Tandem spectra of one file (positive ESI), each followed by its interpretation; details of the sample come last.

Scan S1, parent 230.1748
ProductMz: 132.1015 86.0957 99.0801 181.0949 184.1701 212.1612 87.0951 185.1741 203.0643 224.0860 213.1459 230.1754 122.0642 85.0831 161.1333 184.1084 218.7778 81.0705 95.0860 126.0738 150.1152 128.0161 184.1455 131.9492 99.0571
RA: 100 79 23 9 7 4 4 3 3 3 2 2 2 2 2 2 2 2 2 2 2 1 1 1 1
annotation: [C6H14NO2+ (loss of C6H10O)] [C5H12N+ (loss of C7H12O3)] [C6H11O+ (loss of C6H13NO2)] - [C11H22NO+ (loss of CH2O2)] - - - - - - [C12H24NO3+ (precursor)] - - - - - - - - - - - - -
-> Likely formula C12H23NO3 ([M+H]+, ion C12H24NO3+). Class: Carboxylic acids and derivatives. Elutes at 3.2 min.

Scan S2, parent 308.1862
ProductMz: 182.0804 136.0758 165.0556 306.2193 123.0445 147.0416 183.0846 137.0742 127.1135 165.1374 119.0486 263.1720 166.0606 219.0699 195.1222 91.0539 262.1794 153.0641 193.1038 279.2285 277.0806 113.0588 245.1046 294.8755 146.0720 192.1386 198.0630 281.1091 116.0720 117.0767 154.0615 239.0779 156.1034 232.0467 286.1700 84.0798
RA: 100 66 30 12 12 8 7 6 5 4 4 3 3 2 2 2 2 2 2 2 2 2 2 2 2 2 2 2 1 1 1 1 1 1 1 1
annotation: [C9H12NO3+ (loss of C8H14O)] [C8H10NO+ (loss of C9H16O3)] [C9H9O3+ (loss of C8H17NO)] - [C7H7O2+ (loss of C10H19NO2)] - - - - - [C8H7O+ (loss of C9H19NO3)] - - - - [C7H7+] [C16H24NO2+ (loss of CH2O2)] - - - - - - - - - - - - - - - - - - -
-> Formula C17H25NO4, ion [M+H]+. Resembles Tyr-C8:0 (CCCCCCCC(=O)NC(Cc1ccc(O)cc1)C(=O)O) but not peak for peak; possibly an isomer. Compound class: Carboxylic acids and derivatives. Elutes at 3.3 min.

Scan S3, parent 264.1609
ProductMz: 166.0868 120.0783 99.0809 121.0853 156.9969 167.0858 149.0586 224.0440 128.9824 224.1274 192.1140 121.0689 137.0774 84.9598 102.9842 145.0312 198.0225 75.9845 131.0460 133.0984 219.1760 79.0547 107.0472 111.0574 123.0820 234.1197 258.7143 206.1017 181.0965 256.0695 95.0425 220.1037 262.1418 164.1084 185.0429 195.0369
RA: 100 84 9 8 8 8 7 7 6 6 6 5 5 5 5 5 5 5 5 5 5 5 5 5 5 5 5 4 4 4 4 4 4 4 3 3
annotation: [C9H12NO2+ (loss of C6H10O)] - [C6H11O+ (loss of C9H11NO2)] [C5H13O3+ (loss of C10H9N)] - [C13H11+ (loss of C2H11NO3)] [C9H9O2+ (loss of C6H13NO)] - - - - - - - - - - - - - - - - - - - - - - - - - - - - -
-> Tentative: Phe-C6:0 (C15H21NO3, [M+H]+), CCCCCC(=O)NC(Cc1ccccc1)C(=O)O, or a close isomer. Elutes at 3.3 min.

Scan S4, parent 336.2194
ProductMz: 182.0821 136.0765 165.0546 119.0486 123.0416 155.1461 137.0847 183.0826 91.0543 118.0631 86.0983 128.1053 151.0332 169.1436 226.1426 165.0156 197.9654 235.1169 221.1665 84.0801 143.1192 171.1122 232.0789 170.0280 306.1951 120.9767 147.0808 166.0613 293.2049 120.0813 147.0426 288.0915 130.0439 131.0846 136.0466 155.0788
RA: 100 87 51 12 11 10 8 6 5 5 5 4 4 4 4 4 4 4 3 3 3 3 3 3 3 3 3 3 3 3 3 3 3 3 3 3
annotation: [C9H12NO3+ (loss of C10H18O)] [C8H10NO+] [C9H9O3+ (loss of C10H21NO)] [C8H7O+] - - - - [C7H7+] - - - - - - - - - - - - - - - - - - - - - [C9H7O2+ (loss of C10H23NO2)] - - - - -
-> Formula C19H29NO4, ion [M+H]+. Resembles C10:0 N-Acyl Tyrosine (CCCCCCCCCC(=O)NC(Cc1ccc(O)cc1)C(=O)O) but not peak for peak; possibly an isomer. Compound class: Organic acids and derivatives > Carboxylic acids and derivatives. Elutes at 3.8 min.

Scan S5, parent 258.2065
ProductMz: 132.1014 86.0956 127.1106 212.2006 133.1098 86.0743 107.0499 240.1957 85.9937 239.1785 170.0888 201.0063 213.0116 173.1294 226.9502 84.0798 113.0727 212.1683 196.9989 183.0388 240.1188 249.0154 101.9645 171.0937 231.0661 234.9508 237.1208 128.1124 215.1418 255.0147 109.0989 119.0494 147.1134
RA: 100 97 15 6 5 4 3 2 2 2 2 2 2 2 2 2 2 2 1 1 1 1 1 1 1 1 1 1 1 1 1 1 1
annotation: [C6H14NO2+ (loss of C8H14O)] [C5H12N+ (loss of C9H16O3)] [C8H15O+ (loss of C6H13NO2)] [C13H26NO+ (loss of CH2O2)] - - - - - - - - - - - - - - - - - - - - - - - - - - - - -
-> Likely formula C14H27NO3 ([M+H]+, ion C14H28NO3+). Class: Carboxylic acids and derivatives. Elutes at 3.8 min.
Structure candidates for C14H27NO3 [M+H]+, most likely first: Leu-C8:0, CCCCCCCC(=O)NC(CC(C)C)C(=O)O 14% | 3-methyl-2-(octanoylamino)pentanoic acid, CCCCCCCC(=O)NC(C(=O)O)C(C)CC (in silico) 6% | something else 80%

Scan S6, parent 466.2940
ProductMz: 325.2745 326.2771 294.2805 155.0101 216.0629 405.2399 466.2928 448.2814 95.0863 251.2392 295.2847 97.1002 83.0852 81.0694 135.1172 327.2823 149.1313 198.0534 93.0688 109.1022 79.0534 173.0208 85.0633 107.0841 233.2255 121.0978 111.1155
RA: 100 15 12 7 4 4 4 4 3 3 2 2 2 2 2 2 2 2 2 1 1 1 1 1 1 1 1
annotation: [C20H37O3+ (loss of C2H8NO4P)] - [C19H36NO+ (loss of C3H9O6P)] [C3H8O5P+] - [C20H38O6P+ (loss of C2H7NO)] [C22H45NO7P+ (precursor)] [C22H43NO6P+ (loss of H2O)] - - - - - - - - - - - - - - - - - - -
-> Level 3: LPE 17:1 | C22H44NO7P | [M+H]+. Elutes at 4.7 min.

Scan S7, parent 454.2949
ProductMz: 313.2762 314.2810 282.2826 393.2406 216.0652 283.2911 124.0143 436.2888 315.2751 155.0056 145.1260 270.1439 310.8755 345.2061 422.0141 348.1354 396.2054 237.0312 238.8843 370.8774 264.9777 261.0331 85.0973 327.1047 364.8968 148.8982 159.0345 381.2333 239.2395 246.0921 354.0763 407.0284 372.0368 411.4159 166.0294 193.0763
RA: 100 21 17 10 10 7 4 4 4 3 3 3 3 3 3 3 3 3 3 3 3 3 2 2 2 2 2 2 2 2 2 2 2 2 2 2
annotation: - - - [C19H38O6P+ (loss of C2H7NO)] - - [C2H7NO3P+] - - - - - - - - - - - - - - - - - - - - - - - - - - - - -
-> Fragments are those of a lysophosphatidylethanolamine. Mass fits LPE 16:0, C21H44NO7P, as [M+H]+. Elutes at 4.7 min.

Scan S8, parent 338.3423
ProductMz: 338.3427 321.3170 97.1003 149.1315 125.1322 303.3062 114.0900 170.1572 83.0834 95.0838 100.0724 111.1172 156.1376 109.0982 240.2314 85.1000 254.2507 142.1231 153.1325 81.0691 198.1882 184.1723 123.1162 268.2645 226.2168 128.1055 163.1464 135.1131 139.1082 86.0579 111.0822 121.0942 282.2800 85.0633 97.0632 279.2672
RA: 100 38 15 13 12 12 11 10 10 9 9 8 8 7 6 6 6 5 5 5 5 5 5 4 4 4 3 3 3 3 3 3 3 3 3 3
annotation: [C22H44NO+ (precursor)] [C22H41O+ (loss of NH3)] [C7H13+] [C11H17+ (loss of C11H27NO)] [C9H17+] [C22H39+ (loss of H2O + NH3)] [C6H12NO+] - - [C7H11+] - [C8H15+] [C9H18NO+ (loss of C13H26)] - [C15H30NO+ (loss of C7H14)] [C6H13+] - [C8H16NO+ (loss of C14H28)] - [C6H9+] - - [C9H15+] [C17H34NO+ (loss of C5H10)] [C14H28NO+ (loss of C8H16)] [C7H14NO+] [C12H19+ (loss of C10H25NO)] - - - - - [C18H36NO+ (loss of C4H8)] [C5H9O+] [C6H9O+] [C19H35O+ (loss of C3H9N)]
-> Likely formula C22H43NO ([M+H]+, ion C22H44NO+). Class: Fatty Acyls. Elutes at 7.9 min.

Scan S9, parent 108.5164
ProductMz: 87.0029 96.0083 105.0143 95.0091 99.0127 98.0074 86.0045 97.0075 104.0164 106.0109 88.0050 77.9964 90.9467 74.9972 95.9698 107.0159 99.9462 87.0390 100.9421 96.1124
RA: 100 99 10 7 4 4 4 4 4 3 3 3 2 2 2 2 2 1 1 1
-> No annotation. Elutes at 10.1 min.

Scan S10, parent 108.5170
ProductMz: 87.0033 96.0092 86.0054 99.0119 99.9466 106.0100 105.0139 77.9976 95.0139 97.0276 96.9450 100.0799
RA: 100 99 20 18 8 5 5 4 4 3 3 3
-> Not annotated. Elutes at 10.6 min.

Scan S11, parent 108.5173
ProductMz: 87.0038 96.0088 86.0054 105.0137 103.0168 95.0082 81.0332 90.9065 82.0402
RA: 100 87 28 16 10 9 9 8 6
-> No confident match or formula. Elutes at 10.7 min.

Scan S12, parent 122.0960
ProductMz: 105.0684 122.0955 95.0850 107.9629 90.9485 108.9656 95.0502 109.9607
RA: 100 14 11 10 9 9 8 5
annotation: [C8H9+ (loss of NH3)] [C8H12N+ (precursor)] [C7H11+ (loss of HCN)] - - - - -
-> Ion formula C8H12N+; adduct and structure open. Elutes at 11.4 min.

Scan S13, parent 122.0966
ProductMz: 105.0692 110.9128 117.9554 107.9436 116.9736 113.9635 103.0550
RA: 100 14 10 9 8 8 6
annotation: [C8H9+ (loss of NH3)] - - - - - -
-> Ion formula C8H12N+; adduct and structure open. Elutes at 11.5 min.

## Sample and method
Organism or sample type: Escherichia coli
Mass spectrometer: maXis 4G
Study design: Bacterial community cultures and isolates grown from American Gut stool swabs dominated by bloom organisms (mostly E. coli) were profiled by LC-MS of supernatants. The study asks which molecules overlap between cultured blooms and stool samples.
Extract: solid-phase extraction, methanol eluate
Medium: tryptic soy broth
Material: culture supernatant
Title: AMG Bloom Attack
